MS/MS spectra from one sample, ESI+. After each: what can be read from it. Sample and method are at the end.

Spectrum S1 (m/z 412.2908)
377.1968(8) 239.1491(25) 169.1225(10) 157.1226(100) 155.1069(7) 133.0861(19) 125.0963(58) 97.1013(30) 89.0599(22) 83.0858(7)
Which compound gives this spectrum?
Ion C19H42NO8+, likely [M+NH4]+ of C19H38O8; structure open. Estimated probability 0.99. Eluted at 7.4 min.

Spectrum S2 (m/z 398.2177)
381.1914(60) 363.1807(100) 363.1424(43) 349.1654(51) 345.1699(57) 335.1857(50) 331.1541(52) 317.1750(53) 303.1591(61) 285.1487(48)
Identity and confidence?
Ion formula C20H32NO7+; adduct and structure open. Estimated probability 1.00. Eluted at 7.3 min.

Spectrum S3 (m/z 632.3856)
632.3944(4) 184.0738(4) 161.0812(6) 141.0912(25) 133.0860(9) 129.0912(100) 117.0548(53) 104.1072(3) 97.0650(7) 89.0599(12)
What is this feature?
Ion C28H58NO14+, likely [M+NH4]+ of C28H54O14; structure open. Class: Carboxylic acids and derivatives. Estimated probability 0.98. Eluted at 7.5 min.

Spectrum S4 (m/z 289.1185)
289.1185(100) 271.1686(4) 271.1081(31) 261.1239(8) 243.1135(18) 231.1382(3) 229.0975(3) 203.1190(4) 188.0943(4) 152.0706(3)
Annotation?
Ion C15H17N2O4+, likely [M+H]+ of C15H16N2O4; structure open. Estimated probability 0.98. Eluted at 7.5 min.

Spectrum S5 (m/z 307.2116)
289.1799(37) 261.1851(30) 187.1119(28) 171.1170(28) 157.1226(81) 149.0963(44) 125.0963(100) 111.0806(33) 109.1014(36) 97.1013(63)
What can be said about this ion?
Ion C15H31O6+, likely [M+H]+ of C15H30O6; structure open. Estimated probability 0.98. Eluted at 7.5 min.

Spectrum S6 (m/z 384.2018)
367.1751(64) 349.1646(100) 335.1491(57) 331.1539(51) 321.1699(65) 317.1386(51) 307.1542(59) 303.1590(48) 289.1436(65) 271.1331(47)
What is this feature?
Ion C19H30NO7+, likely [M+NH4]+ of C19H26O7; structure open. Estimated probability 0.94. Eluted at 7.2 min.

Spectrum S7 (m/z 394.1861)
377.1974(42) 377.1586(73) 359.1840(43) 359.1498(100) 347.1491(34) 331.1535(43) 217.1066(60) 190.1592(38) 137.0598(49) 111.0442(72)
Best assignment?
Ion formula C20H28NO7+; adduct and structure open. Estimated probability 0.91. Eluted at 7.2 min.

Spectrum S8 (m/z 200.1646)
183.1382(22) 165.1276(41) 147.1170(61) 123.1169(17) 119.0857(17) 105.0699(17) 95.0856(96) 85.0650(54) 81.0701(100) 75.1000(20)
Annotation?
Ion formula C11H22NO2+; adduct and structure open. Estimated probability 0.96. Eluted at 7.6 min.

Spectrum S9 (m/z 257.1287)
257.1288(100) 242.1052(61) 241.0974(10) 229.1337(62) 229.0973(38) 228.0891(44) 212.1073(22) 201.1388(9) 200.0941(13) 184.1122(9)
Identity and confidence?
Ion formula C15H17N2O2+; adduct and structure open. Estimated probability 1.00. Eluted at 7.1 min.

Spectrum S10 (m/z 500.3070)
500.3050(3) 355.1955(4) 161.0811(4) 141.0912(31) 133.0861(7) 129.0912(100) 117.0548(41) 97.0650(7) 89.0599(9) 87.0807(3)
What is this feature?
Ion C22H46NO11+, likely [M+NH4]+ of C22H42O11; structure open. Class: Carboxylic acids and derivatives. Estimated probability 0.98. Eluted at 7.3 min.

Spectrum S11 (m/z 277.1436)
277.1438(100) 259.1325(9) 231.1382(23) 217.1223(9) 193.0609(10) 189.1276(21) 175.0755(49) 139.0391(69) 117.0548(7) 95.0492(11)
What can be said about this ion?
Ion formula C16H21O4+; adduct and structure open. Estimated probability 1.00. Eluted at 7.3 min.

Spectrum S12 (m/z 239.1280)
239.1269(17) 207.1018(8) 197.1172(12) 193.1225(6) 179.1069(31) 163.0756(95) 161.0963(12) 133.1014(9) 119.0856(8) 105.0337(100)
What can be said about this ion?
Ion C13H19O4+, likely [M+H]+ of C13H18O4; structure open. Class: Benzene and substituted derivatives. Estimated probability 0.99. Eluted at 7.5 min.

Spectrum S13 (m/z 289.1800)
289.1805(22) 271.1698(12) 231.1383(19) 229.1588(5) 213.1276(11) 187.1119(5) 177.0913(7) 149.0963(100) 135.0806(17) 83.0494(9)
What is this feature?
Ion formula C18H25O3+; adduct and structure open. Estimated probability 1.00. Eluted at 7.4 min.

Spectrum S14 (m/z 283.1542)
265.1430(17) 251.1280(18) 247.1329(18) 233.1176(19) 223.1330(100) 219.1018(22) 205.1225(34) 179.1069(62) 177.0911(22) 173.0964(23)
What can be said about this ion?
Ion formula C15H23O5+; adduct and structure open. Estimated probability 1.00. Eluted at 7.4 min.

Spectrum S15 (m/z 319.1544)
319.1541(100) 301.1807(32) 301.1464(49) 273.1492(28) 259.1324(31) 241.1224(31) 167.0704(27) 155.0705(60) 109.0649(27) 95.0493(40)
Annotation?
Ion formula C18H23O5+; adduct and structure open. Estimated probability 1.00. Eluted at 7.4 min.

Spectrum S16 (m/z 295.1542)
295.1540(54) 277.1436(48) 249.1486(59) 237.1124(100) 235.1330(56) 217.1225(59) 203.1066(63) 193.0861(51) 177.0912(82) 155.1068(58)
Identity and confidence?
Ion C16H23O5+, likely [M+H]+ of C16H22O5; structure open. Estimated probability 0.78. Eluted at 7.2 min.

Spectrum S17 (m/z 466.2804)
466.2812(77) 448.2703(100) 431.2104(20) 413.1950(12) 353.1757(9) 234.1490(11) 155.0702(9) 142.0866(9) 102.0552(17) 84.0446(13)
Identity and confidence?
Ion formula C25H40NO7+; adduct and structure open. Estimated probability 1.00. Eluted at 7.3 min.

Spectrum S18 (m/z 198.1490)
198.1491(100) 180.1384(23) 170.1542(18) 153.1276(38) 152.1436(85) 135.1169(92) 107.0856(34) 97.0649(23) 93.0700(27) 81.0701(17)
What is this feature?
Ion formula C11H20NO2+; adduct and structure open. Estimated probability 1.00. Eluted at 7.3 min.

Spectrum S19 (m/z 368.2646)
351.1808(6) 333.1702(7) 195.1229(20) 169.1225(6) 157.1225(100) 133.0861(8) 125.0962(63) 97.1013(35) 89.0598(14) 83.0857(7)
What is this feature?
Ion C17H38NO7+, likely [M+NH4]+ of C17H34O7; structure open. Estimated probability 0.94. Eluted at 7.2 min.

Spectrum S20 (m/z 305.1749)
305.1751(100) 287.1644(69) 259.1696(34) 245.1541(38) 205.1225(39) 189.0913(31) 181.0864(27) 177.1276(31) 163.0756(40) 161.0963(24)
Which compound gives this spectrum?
Ion formula C18H25O4+; adduct and structure open. Estimated probability 1.00. Eluted at 7.6 min.

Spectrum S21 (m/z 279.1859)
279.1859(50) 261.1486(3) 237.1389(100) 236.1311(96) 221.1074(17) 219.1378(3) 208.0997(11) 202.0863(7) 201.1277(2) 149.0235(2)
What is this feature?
Ion C19H23N2+, likely [M+H]+ of C19H22N2; structure open. Estimated probability 0.90. Eluted at 7.5 min.
Chance of each structure for C19H22N2 [M+H]+: 0.10 CCN(c1ccc(-c2cc3ccccc3[nH]2)cc1)C(C)C (in silico) | 0.90 none of these

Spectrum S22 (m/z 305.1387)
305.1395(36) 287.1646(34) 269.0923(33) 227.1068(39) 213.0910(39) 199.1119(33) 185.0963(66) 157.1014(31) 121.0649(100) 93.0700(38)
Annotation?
Ion formula C17H21O5+; adduct and structure open. Estimated probability 1.00. Eluted at 7.4 min.

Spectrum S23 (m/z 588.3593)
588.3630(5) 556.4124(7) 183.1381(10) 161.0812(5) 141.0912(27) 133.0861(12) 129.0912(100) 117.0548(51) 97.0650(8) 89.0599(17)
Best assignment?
Ion C26H54NO13+, likely [M+NH4]+ of C26H50O13; structure open. Class: Carboxylic acids and derivatives. Estimated probability 0.97. Eluted at 7.5 min.

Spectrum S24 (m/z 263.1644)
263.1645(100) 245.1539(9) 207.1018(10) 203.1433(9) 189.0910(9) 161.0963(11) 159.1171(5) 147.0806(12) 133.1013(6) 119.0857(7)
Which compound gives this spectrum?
Ion formula C16H23O3+; adduct and structure open. Estimated probability 1.00. Eluted at 7.5 min.

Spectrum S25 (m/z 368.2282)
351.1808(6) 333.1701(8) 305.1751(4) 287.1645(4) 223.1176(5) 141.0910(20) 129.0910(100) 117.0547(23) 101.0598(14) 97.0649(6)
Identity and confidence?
Ion C16H34NO8+, likely [M+NH4]+ of C16H30O8; structure open. Estimated probability 0.93. Eluted at 7.1 min.

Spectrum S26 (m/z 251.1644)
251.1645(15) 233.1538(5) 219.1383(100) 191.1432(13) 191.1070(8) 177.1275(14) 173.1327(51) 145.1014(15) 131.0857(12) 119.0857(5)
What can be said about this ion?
Ion C15H23O3+, likely [M+H]+ of C15H22O3; structure open. Estimated probability 0.92. Eluted at 7.3 min.

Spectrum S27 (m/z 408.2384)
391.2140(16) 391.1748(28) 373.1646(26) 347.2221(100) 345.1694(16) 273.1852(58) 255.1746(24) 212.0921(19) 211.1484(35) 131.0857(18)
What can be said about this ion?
Ion C22H34NO6+, likely [M+NH4]+ of C22H30O6; structure open. Estimated probability 0.98. Eluted at 7.2 min.

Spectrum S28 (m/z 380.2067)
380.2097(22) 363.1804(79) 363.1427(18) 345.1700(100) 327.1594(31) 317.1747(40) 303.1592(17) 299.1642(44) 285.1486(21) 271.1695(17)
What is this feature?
Ion C20H30NO6+, likely [M+NH4]+ of C20H26O6; structure open. Estimated probability 0.97. Eluted at 7.2 min.

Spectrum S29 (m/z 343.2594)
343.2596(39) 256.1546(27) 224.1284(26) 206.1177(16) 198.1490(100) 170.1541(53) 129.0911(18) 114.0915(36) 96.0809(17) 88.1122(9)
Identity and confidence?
Ion C18H35N2O4+, likely [M+H]+ of C18H34N2O4; structure open. Estimated probability 1.00. Eluted at 7.1 min.
Chance of each structure for C18H34N2O4 [M+H]+: 0.18 CCCCCNC(=O)CCCCC(=O)NCCCCCC(=O)OC (in silico) | 0.82 none of these

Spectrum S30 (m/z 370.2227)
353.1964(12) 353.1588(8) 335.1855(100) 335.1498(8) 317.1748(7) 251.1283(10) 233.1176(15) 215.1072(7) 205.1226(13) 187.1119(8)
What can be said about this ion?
Ion C19H32NO6+, likely [M+NH4]+ of C19H28O6; structure open. Estimated probability 0.98. Eluted at 7.3 min.

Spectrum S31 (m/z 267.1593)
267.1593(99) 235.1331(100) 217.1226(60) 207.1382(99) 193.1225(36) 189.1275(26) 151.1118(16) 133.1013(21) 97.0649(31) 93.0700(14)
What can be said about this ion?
Ion formula C15H23O4+; adduct and structure open. Estimated probability 1.00. Eluted at 7.5 min.

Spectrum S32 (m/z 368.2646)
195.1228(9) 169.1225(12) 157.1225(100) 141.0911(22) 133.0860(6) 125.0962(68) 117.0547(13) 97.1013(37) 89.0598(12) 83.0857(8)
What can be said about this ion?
Ion C17H38NO7+, likely [M+NH4]+ of C17H34O7; structure open. Estimated probability 0.96. Eluted at 7.6 min.

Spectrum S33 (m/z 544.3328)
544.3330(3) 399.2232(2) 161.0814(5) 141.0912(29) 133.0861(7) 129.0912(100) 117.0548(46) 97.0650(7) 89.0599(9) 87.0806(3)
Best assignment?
Ion C24H50NO12+, likely [M+NH4]+ of C24H46O12; structure open. Estimated probability 0.99. Eluted at 7.4 min.

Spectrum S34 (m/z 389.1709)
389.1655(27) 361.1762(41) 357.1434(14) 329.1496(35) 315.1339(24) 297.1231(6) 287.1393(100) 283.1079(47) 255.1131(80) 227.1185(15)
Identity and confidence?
Ion C20H25N2O6+, likely [M+H]+ of C20H24N2O6; structure open. Estimated probability 0.90. Eluted at 7.6 min.

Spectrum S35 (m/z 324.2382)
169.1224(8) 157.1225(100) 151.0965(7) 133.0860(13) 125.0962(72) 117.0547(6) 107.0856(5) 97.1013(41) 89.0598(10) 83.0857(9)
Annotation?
Ion C15H34NO6+, likely [M+NH4]+ of C15H30O6; structure open. Estimated probability 1.00. Eluted at 7.4 min.

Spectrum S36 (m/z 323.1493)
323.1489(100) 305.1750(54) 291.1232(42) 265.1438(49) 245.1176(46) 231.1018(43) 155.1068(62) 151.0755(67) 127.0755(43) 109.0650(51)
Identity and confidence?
Ion formula C17H23O6+; adduct and structure open. Estimated probability 0.99. Eluted at 7.5 min.

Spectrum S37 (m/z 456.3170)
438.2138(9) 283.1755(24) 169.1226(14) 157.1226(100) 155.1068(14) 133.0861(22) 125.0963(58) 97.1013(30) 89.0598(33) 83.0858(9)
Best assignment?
Ion C21H46NO9+, likely [M+NH4]+ of C21H42O9; structure open. Estimated probability 0.98. Eluted at 7.5 min.

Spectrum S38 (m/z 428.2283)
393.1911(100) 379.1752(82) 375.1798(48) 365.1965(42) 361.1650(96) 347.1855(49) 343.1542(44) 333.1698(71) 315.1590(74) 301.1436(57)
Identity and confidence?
Ion C21H34NO8+, likely [M+NH4]+ of C21H30O8; structure open. Estimated probability 0.95. Eluted at 7.6 min.

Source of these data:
Source given for the study: Ocean Environmental Samples
MS platform: Q Exactive
Study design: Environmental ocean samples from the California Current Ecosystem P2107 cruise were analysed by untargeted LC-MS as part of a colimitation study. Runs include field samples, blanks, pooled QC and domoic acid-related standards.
Method: Q Exactive
Dataset: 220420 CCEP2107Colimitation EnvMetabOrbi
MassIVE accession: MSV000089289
